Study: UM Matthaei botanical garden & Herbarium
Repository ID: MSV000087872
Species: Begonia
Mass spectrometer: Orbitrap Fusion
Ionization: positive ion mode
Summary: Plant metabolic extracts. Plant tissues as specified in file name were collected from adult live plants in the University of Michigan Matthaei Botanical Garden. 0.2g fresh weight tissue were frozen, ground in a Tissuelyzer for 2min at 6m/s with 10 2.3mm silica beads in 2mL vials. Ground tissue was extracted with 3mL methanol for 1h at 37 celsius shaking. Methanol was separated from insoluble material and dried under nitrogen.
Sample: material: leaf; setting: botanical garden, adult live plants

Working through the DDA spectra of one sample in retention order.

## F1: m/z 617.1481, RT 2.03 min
323.052 999 C16H12NaO6+
617.147 753 C27H30NaO15+ (precursor)
317.083 120 C11H18NaO9+
485.109 31
270.913 27
187.209 26
463.527 26
86.867 25
70.046 25
63.957 21
Call: Ion formula C27H30NaO15+; adduct and structure open. Confidence 0.99.
Ranked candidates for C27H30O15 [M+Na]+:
- 0.22 COc1cc(OC2OCC(O)(COC3OC(CO)C(O)C(O)C3O)C2O)c2c(-c3ccc(O)c(O)c3)cc(=O)oc2c1
- 0.16 COc1cc(OC2OC(COC3OCC(O)(CO)C3O)C(O)C(O)C2O)c2c(-c3ccc(O)c(O)c3)cc(=O)oc2c1
- 0.16 COc1cc(OC2OC(COC3OCC(O)C(O)C3O)C(O)C(O)C2O)c2c(-c3ccc(O)c(O)c3)cc(=O)oc2c1
- 0.12 COc1c(OC2OC(COC3OCC(O)(CO)C3O)C(O)C(O)C2O)cc2occ(-c3ccc(O)cc3)c(=O)c2c1O
- 0.04 COc1cc(-c2coc3c(OC4OC(COC5OCC(O)(CO)C5O)C(O)C(O)C4O)c(O)ccc3c2=O)ccc1O
- 0.30 other

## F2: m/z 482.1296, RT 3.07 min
313.055 999 C13H13O9+
123.044 529 C7H7O2+
297.061 286 C13H13O8+
295.044 211 C13H11O8+
447.089 162
267.050 141 C12H11O7+
261.039 120 C13H9O6+
277.033 86 C13H9O7+
429.082 68 C21H17O10+ loss of 2 H2O + NH3
359.074 59
233.045 53 C12H9O5+
465.104 47 C21H21O12+ loss of NH3
411.071 44 C21H15O9+ loss of H9NO3
283.978 43
Call: C21H24NO12+; most likely C21H20O12 as [M+NH4]+. No structure assigned. Likely class: Flavonoids. Confidence 0.99.

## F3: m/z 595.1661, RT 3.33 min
301.071 999 C16H13O6+
303.076 952
302.074 768
353.305 33
354.655 27
77.987 25
Call: Ion formula C27H31O15+; adduct and structure open. Confidence 0.99.

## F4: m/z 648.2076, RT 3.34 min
648.209 999 C34H34NO12+ (precursor)
478.150 701 C26H24NO8+
316.118 542 C17H18NO5+
326.103 494 C18H16NO5+
358.128 399 C19H20NO6+
179.071 380 C10H11O3+
196.097 331 C10H14NO3+
340.118 170 C19H18NO5+
461.129 101
163.040 100 C9H7O3+
323.092 86 C19H15O5+
339.088 83 C19H15O6+
341.103 79 C19H17O6+
139.039 73 C7H7O3+
Call: C34H34NO12+; most likely C34H33NO12 as [M+H]+. No structure assigned. Confidence 0.92.

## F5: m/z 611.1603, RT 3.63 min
449.107 999 C21H21O11+
329.065 448 C17H13O7+
353.065 346 C19H13O7+
431.097 332 C21H19O10+
413.087 286 C21H17O9+
395.076 259
473.108 230 C23H21O11+
299.056 209 C16H11O6+
341.066 180 C18H13O7+
425.087 180
371.076 168 C19H15O8+
557.132 160 C27H25O13+ loss of 3 H2O
383.075 156 C20H15O8+
497.107 149 C25H21O11+
Call: Ion formula C27H31O16+; adduct and structure open. Confidence 1.00.

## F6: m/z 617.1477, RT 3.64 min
323.052 999 C16H12NaO6+
617.147 790 C27H30NaO15+ (precursor)
317.084 143 C11H18NaO9+
415.801 38
341.064 37
122.939 27
152.835 27
151.873 26
155.883 25
113.134 24
203.846 23
77.083 23
55.075 22
Call: Ion formula C27H30NaO15+; adduct and structure open. Confidence 1.00.
Ranked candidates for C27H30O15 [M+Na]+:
- 0.06 Tectorigenin 7-O-xylosylglucoside, COc1c(OC2OC(COC3OCC(O)C(O)C3O)C(O)C(O)C2O)cc2occ(-c3ccc(O)cc3)c(=O)c2c1O
- 0.06 COc1c(OC2OC(COC3OCC(O)(CO)C3O)C(O)C(O)C2O)cc2occ(-c3ccc(O)cc3)c(=O)c2c1O
- 0.06 COc1ccc(-c2cc(=O)c3c(O)c(OC4OC(COC5OCC(O)C(O)C5O)C(O)C(O)C4O)c(O)cc3o2)cc1
- 0.82 other

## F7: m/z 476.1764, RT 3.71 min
165.055 999 C9H9O3+
115.039 915 C5H7O3+
133.050 858 C5H9O4+
147.044 767 C9H7O2+
87.045 354 C4H7O2+
97.029 345 C5H5O2+
150.076 286 C5H12NO4+
69.034 178 C4H5O+
207.065 142 C11H11O4+
85.029 132 C4H5O2+
273.029 95
189.055 94 C11H9O3+
145.049 88 C6H9O4+
255.017 79
Call: Ion formula C20H30NO12+; adduct and structure open. Confidence 1.00.

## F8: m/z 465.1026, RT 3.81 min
315.050 999 C16H11O7+
345.061 955 C17H13O8+
369.061 757 C19H13O8+ loss of C2H8O4
429.082 543 C21H17O10+ loss of 2 H2O
411.071 399 C21H15O9+ loss of 3 H2O
399.071 326 C20H15O9+ loss of CH6O3
447.092 257 C21H19O11+ loss of H2O
465.102 188 C21H21O12+ (precursor)
393.060 142 C21H13O8+ loss of H8O4
303.046 135
381.059 130
355.082 116 C19H15O7+
383.076 98 C20H15O8+ loss of CH6O4
303.077 81
Call: Ion formula C21H21O12+; adduct and structure open. Confidence 1.00.

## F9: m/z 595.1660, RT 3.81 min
457.113 999 C23H21O10+
379.081 840
301.071 790
325.070 710 C18H13O6+
409.091 595
427.103 544 C22H19O9+
439.102 532
421.092 435
337.070 422 C19H13O6+
355.081 355 C19H15O7+
391.081 340
481.113 337 C25H21O10+
403.081 308
541.134 296 C27H25O12+ loss of 3 H2O
Call: Level 2: Vicenin 2 | C27H30O15 | [M+H]+ | c1(-c2cc(=O)c3c(O)c(C4OC(CO)C(O)C(O)C4O)c(O)c(C4OC(CO)C(O)C(O)C4O)c3o2)ccc(O)cc1 A positional isomer or stereoisomer could give the same spectrum. (Phenylpropanoids and polyketides / Flavonoids)

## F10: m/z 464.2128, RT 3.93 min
145.050 999 C6H9O4+
85.029 779 C4H5O2+
127.039 338 C6H7O3+
163.060 307 C6H11O5+
97.029 178 C5H5O2+
91.040 56 C3H7O3+
109.029 40 C6H5O2+
69.035 36
99.045 34
105.070 33
285.134 31
Call: C20H34NO11+; most likely C20H30O11 as [M+NH4]+. No structure assigned. Likely class: Organooxygen compounds. Confidence 1.00.
Ranked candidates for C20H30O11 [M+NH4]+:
- 0.13 OCC1OC(OCC2OC(OCCc3ccccc3)C(O)C(O)C2O)C(O)C(O)C1O
- 0.07 Phenethyl sophoroside, OCC1OC(OC2C(OCCc3ccccc3)OC(CO)C(O)C2O)C(O)C(O)C1O
- 0.80 other

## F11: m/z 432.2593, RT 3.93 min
207.138 999 C13H19O2+
149.096 191 C10H13O+
189.127 143 C13H17O+
161.133 109 C12H17+
95.086 106 C7H11+
113.060 99 C6H9O2+
123.081 87 C8H11O+
163.112 81 C11H15O+
135.117 73 C10H15+
165.127 48 C11H17O+
225.149 44 C13H21O3+
300.059 40
119.086 31
85.065 30
Call: C21H38NO8+; most likely C21H34O8 as [M+NH4]+. No structure assigned. Confidence 0.95.

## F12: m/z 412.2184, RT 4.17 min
145.049 999 C6H9O4+
85.029 771 C4H5O2+
73.029 709 C3H5O2+
133.050 639 C5H9O4+
97.029 518 C5H5O2+
115.039 474 C5H7O3+
127.039 454 C6H7O3+
163.060 313 C6H11O5+
259.082 151
69.034 134 C4H5O+
241.070 123
215.128 101 C11H19O4+
223.060 92 C11H11O5+
91.039 85 C3H7O3+
Call: C17H30O10, seen as [M+NH4]+. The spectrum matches 3-Hexenylvicianoside, CCC=CCCOC1OC(COC2OCC(O)C(O)C2O)C(O)C(O)C1O (MSI level 2). Isomers are not excluded. Class: Lipids and lipid-like molecules / Fatty Acyls.

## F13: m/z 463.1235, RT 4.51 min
313.071 999 C17H13O6+
343.081 886 C18H15O7+
367.081 718 C20H15O7+ loss of C2H8O4
409.092 383 C22H17O8+ loss of 3 H2O
427.103 360 C22H19O9+ loss of 2 H2O
397.092 296 C21H17O8+ loss of CH6O3
353.102 161 C20H17O6+
445.113 150 C22H21O10+ loss of H2O
391.082 137 C22H15O7+ loss of H8O4
379.081 131 C21H15O7+ loss of CH8O4
301.070 104 C16H13O6+
381.097 75 C21H17O7+ loss of CH6O4
325.070 73 C18H13O6+
463.123 59 C22H23O11+ (precursor)
Call: Ion formula C22H23O11+; adduct and structure open. Likely class: Flavonoids. Confidence 1.00.

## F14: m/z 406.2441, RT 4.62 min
227.164 999 C13H23O3+
191.143 293 C13H19O+
209.153 248 C13H21O2+
163.148 50 C12H19+
173.133 30
109.101 26
169.122 24
121.101 22
149.133 22
107.086 20
Call: C19H36NO8+; most likely C19H32O8 as [M+NH4]+. No structure assigned. Confidence 0.98.

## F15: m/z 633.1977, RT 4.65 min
181.086 999 C10H13O3+
163.039 878 C9H7O3+
139.039 651 C7H7O3+
301.070 387 C16H13O6+
329.102 270 C18H17O6+
463.139 232 C26H23O8+
301.107 219 C17H17O5+
343.117 190 C19H19O6+
325.107 181 C19H17O5+
283.059 161 C16H11O5+
341.102 145 C19H17O6+
179.034 127 C9H7O4+
221.081 120 C12H13O4+
123.044 111 C7H7O2+
Call: C34H33O12+; most likely C34H32O12 as [M+H]+. No structure assigned. Confidence 0.97.

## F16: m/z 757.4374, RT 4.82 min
451.269 999 C25H39O7+
271.205 747 C19H27O+
253.195 565 C19H25+
289.216 470 C19H29O2+
147.117 181 C11H15+
595.383 170 C33H55O9+
115.076 156 C6H11O2+
85.029 153 C4H5O2+
243.211 132 C18H27+
167.107 94 C10H15O2+
69.071 70 C5H9+
757.434 62 C39H65O14+ (precursor)
127.039 62 C6H7O3+
145.050 60 C6H9O4+
Call: C39H65O14+; most likely C39H64O14 as [M+H]+. No structure assigned. Likely class: Steroids and steroid derivatives. Confidence 0.96.

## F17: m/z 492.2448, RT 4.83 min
227.164 999 C13H23O3+
127.039 410 C6H7O3+
209.154 386 C13H21O2+
191.143 315 C13H19O+
105.018 283 C3H5O4+
85.029 281 C4H5O2+
145.050 247 C6H9O4+
121.101 208 C9H13+
231.051 190 C9H11O7+
109.029 111 C6H5O2+
159.029 90 C6H7O5+
97.029 68 C5H5O2+
173.132 63 C13H17+
337.692 59
Call: C22H38NO11+; most likely C22H34O11 as [M+NH4]+. No structure assigned. Confidence 0.94.

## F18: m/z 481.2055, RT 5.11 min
481.205 999 C22H34NaO10+ (precursor)
437.215 481 C21H34NaO8+ loss of CO2
395.204 155 C19H32NaO7+ loss of C3H2O3
233.151 70 C13H22NaO2+
271.042 31 C9H12NaO8+
419.205 31 C21H32NaO7+ loss of CH2O3
377.192 21 C19H30NaO6+
275.162 17
227.053 12
Call: C22H34NaO10+; most likely C22H34O10 as [M+Na]+. No structure assigned. Confidence 0.97.
Ranked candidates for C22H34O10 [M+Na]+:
- 0.35 CC1=CC(=O)CC(C)(C)C1CCC(C)OC1OC(COC(=O)CC(=O)O)C(O)C(O)C1O
- 0.65 other

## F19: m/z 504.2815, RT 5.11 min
211.169 999 C13H23O2+
193.159 612 C13H21O+
135.117 354 C10H15+
175.148 283 C13H19+
109.101 242 C8H13+
119.086 138 C9H11+
337.743 64
123.081 35
151.149 34
423.832 34
82.877 32
122.855 29
310.173 28
61.076 26
Call: C24H42NO10+; most likely C24H38O10 as [M+NH4]+. No structure assigned. Likely class: Fatty Acyls. Confidence 0.97.

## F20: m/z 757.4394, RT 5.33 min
451.269 999 C25H39O7+
271.205 685 C19H27O+
253.195 486 C19H25+
595.384 457 C33H55O9+
289.216 389 C19H29O2+
85.029 168 C4H5O2+
147.117 149 C11H15+
243.211 125 C18H27+
145.050 90 C6H9O4+
127.039 69 C6H7O3+
143.086 59 C11H11+
397.310 54 C27H41O2+
415.320 52 C27H43O3+
115.076 49 C6H11O2+
Call: C39H65O14+; most likely C39H64O14 as [M+H]+. No structure assigned. Likely class: Steroids and steroid derivatives. Confidence 0.96.

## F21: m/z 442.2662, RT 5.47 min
145.049 999 C6H9O4+
85.029 944 C4H5O2+
133.050 602 C5H9O4+
73.029 556 C3H5O2+
97.029 544 C5H5O2+
127.039 491 C6H7O3+
115.039 421 C5H7O3+
163.060 283 C6H11O5+
69.034 123 C4H5O+
241.071 97 C11H13O6+
61.029 94 C2H5O2+
259.081 90
223.060 85 C11H11O5+
57.034 83 C3H5O+
Call: Putatively 2-octoxy-6-[[(2S,3R,4S,5R)-3,4,5-trihydroxyoxan-2-yl]oxymethyl]oxane-3,4,5-triol (C19H36O10, [M+NH4]+): CCCCCCCCOC1OC(COC2OCC(O)C(O)C2O)C(O)C(O)C1O Regioisomers cannot be ruled out by MS2. Belongs to Lipids and lipid-like molecules / Fatty Acyls.

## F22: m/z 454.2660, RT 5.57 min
145.049 999 C6H9O4+
85.029 984 C4H5O2+
73.029 793 C3H5O2+
133.050 779 C5H9O4+
97.029 736 C5H5O2+
127.039 509 C6H7O3+
115.039 500 C5H7O3+
147.044 304 C9H7O2+
163.060 274 C6H11O5+
241.070 178 C11H13O6+
259.081 135
69.034 128 C4H5O+
69.071 124 C5H9+
61.029 119 C2H5O2+
Call: C20H40NO10+; most likely C20H36O10 as [M+NH4]+. No structure assigned. Likely class: Fatty Acyls. Confidence 0.99.

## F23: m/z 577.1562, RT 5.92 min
329.065 999 C17H13O7+
353.065 625 C19H13O7+
395.076 625 C21H15O8+
541.134 410 C27H25O12+ loss of 2 H2O
299.055 270 C16H11O6+
339.086 217 C19H15O6+
377.065 161
559.144 118 C27H27O13+ loss of H2O
367.081 107 C20H15O7+
311.055 78 C17H11O6+
349.071 74 C20H13O6+
325.070 69 C18H13O6+
523.124 47 C27H23O11+ loss of 3 H2O
327.050 29
Call: C27H29O14+; most likely C27H28O14 as [M+H]+. No structure assigned. Likely class: Flavonoids. Confidence 0.99.

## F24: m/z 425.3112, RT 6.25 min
59.050 999 C3H7O+
117.091 418 C6H13O2+
175.133 104 C9H19O3+
57.034 92 C3H5O+
115.076 46 C6H11O2+
337.745 43
101.097 30
337.785 21
Call: PPG (7), C21H44O8, [M+H]+, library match (level 2). SMILES CC(O)COC(C)COC(C)COC(C)COC(C)COC(C)COC(C)CO A positional isomer or stereoisomer could give the same spectrum. Class: Organooxygen compounds.

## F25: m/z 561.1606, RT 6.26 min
313.071 999 C17H13O6+
337.070 572 C19H13O6+
379.081 530 C21H15O7+
525.139 395 C27H25O11+ loss of 2 H2O
283.060 268 C16H11O5+
323.091 185 C19H15O5+
361.070 155
543.150 144 C27H27O12+ loss of H2O
295.060 116 C17H11O5+
561.160 102 C27H29O13+ (precursor)
351.086 96 C20H15O6+
309.076 65 C18H13O5+
333.076 53 C20H13O5+
507.130 46 C27H23O10+ loss of 3 H2O
Call: C27H29O13+; most likely C27H28O13 as [M+H]+. No structure assigned. Likely class: Flavonoids. Confidence 0.97.

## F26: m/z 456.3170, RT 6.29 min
131.070 999 C6H11O3+
59.050 425 C3H7O+
103.076 122 C5H11O2+
117.091 75 C6H13O2+
189.113 55 C9H17O4+
175.133 31
115.076 24
Call: C21H46NO9+; most likely C21H42O9 as [M+NH4]+. No structure assigned. Likely class: Organooxygen compounds. Confidence 0.99.
Ranked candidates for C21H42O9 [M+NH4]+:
- 0.15 CC(O)COC(C)COC(C)COC(C)COC(C)COC(C)COC(C)C(=O)O (in silico)
- 0.05 CC(O)COC(C)COC(C)COC(C)COC(C)COC(C)COCCC(=O)O
- 0.80 other

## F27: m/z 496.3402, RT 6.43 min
184.073 999 C5H15NO4P+
104.107 817 C5H14NO+
496.339 319 C24H51NO7P+ (precursor)
478.327 105
86.097 69 C5H12N+
333.150 47
337.753 41
337.717 33
313.273 32
456.978 31
214.269 30
125.000 29
258.110 29
254.049 28
Call: LPC 16:0, C24H50NO7P, [M+H]+; lysophosphatidylcholine by its class-specific fragments.

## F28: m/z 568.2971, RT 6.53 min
243.086 999 C11H15O6+
187.024 691 C7H7O6+
97.029 431 C5H5O2+
115.039 355 C5H7O3+
127.039 292 C6H7O3+
69.071 174 C5H9+
261.097 171 C11H17O7+
145.050 117 C6H9O4+
337.678 108
273.097 102 C12H17O7+
57.071 99 C4H9+
111.117 98 C8H15+
73.029 86 C3H5O2+
99.045 61 C5H7O2+
Call: C25H46NO13+; most likely C25H42O13 as [M+NH4]+. No structure assigned. Confidence 0.94.

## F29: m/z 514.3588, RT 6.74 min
131.070 999 C6H11O3+
59.050 451 C3H7O+
103.076 138 C5H11O2+
117.091 86 C6H13O2+
189.112 52 C9H17O4+
175.133 29
247.153 21
Call: C24H52NO10+; most likely C24H48O10 as [M+NH4]+. No structure assigned. Confidence 0.98.
Ranked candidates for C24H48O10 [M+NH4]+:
- 0.16 CC(O)COC(C)COC(C)COC(C)COC(C)COC(C)COC(C)COC(C)C(=O)O (in silico)
- 0.08 CC(O)COC(C)COC(C)COC(C)C(=O)OC(C)COC(C)COC(C)COC(C)CO
- 0.04 CC(O)COC(C)COC(C)COC(C)COC(C)COC(C)COC(C)COCCC(=O)O
- 0.72 other

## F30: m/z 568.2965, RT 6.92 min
97.029 999 C5H5O2+
243.086 682 C11H15O6+
69.034 333 C4H5O+
127.039 139 C6H7O3+
57.034 125 C3H5O+
115.039 110 C5H7O3+
259.081 94 C11H15O7+
69.070 90 C5H9+
223.061 83 C11H11O5+
57.071 82 C4H9+
187.025 79 C7H7O6+
241.072 73 C11H13O6+
145.050 70 C6H9O4+
261.098 70 C11H17O7+
Call: C25H46NO13+; most likely C25H42O13 as [M+NH4]+. No structure assigned. Confidence 0.95.

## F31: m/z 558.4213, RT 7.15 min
59.050 999 C3H7O+
117.091 657 C6H13O2+
175.133 237 C9H19O3+
233.175 99 C12H25O4+
57.034 69 C3H5O+
115.076 54 C6H11O2+
101.096 38
99.081 36
Call: C27H56O10, seen as [M+NH4]+; assigned to PPG (9), CC(O)COC(C)COC(C)COC(C)COC(C)COC(C)COC(C)COC(C)COC(C)CO. Likely class: Organooxygen compounds. Confidence 0.96.
Ranked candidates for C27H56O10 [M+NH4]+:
- 0.96 PPG (9), CC(O)COC(C)COC(C)COC(C)COC(C)COC(C)COC(C)COC(C)COC(C)CO
- 0.04 other

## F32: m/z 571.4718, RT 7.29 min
571.472 999 C37H63O4+ (precursor)
97.102 432 C7H13+
83.086 413 C6H11+
69.071 326 C5H9+
93.070 281 C7H9+
121.101 272 C9H13+
81.070 253 C6H9+
95.086 245 C7H11+
107.086 187 C8H11+
67.055 182 C5H7+
111.117 181 C8H15+
135.117 170 C10H15+
55.055 170 C4H7+
57.071 163 C4H9+
Call: Ion formula C37H63O4+; adduct and structure open. Likely class: Glycerolipids. Confidence 0.99.

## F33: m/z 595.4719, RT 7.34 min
595.472 999 C39H63O4+ (precursor)
95.086 185 C7H11+
93.070 166 C7H9+
81.070 156 C6H9+
121.101 144 C9H13+
261.221 110 C18H29O+
79.055 105 C6H7+
133.101 102 C10H13+
109.102 102 C8H13+
67.055 100 C5H7+
135.117 99 C10H15+
539.446 98 C36H59O3+ loss of C3H4O
107.086 87 C8H11+
149.133 84 C11H17+
Call: Ion formula C39H63O4+; adduct and structure open. Likely class: Glycerolipids. Confidence 1.00.
